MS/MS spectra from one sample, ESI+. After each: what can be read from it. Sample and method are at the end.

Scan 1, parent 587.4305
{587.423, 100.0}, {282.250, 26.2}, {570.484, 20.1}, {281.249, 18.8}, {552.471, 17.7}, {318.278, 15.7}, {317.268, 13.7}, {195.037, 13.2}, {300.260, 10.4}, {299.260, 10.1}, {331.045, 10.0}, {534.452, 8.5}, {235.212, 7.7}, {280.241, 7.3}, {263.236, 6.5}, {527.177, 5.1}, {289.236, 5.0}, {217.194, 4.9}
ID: Unknown. RT 138 s.

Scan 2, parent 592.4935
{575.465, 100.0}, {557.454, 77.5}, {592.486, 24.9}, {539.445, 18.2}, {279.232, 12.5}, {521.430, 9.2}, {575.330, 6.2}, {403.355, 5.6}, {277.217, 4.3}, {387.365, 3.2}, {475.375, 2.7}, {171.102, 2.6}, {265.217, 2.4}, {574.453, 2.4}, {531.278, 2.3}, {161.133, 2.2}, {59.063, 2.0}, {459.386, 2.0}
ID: Peaks explained: 575.465 C36H63O5+, 557.454 C36H61O4+, 539.445 C36H59O3+, 279.232 C18H31O2+, 277.217 C18H29O2+. C36H66NO5+; most likely C36H62O5 as [M+NH4]+. No structure assigned. (p = 0.91). RT 188 s.

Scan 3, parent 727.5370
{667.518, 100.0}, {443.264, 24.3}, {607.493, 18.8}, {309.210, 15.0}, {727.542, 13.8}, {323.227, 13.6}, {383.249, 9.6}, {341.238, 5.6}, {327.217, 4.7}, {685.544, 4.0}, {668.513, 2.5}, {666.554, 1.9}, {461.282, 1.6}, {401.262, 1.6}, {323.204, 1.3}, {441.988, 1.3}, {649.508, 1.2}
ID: No annotation. RT 200 s.

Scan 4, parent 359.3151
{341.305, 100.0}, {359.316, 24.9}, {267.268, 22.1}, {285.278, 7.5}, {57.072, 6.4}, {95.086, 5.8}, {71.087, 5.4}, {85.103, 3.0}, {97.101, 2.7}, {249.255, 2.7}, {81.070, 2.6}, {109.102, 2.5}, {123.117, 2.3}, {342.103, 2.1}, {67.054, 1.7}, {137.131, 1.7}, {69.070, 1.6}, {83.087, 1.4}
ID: C21H42O4, [M+H]+: MG 18:0 or an isomer (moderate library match). Branching and the place of the chain on the backbone are not determined. (monoacylglycerol). RT 218 s.

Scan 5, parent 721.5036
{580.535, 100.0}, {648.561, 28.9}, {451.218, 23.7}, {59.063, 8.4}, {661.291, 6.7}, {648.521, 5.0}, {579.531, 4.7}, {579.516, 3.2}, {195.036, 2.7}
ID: Unassigned. RT 699 s.

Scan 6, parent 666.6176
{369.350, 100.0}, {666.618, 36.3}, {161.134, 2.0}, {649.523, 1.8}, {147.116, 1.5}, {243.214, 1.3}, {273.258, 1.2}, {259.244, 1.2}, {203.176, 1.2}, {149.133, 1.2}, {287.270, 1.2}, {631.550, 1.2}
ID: [M+NH4]+ of CE 18:2, C45H76O2 (rule-based lipid annotation). RT 858 s.

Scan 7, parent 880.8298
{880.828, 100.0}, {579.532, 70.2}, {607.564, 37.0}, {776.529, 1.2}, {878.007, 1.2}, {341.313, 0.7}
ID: Peaks explained: 607.564 C39H75O4+, 579.532 C37H71O4+. Lipid: TG 52:0 (C55H106O6, [M+NH4]+). Sum composition; the individual chains are not resolved. RT 902 s.

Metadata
Sample origin: Homo sapiens
Material: fasted plasma
Method: positive mode QTOF
Clinical group: healthy control
Data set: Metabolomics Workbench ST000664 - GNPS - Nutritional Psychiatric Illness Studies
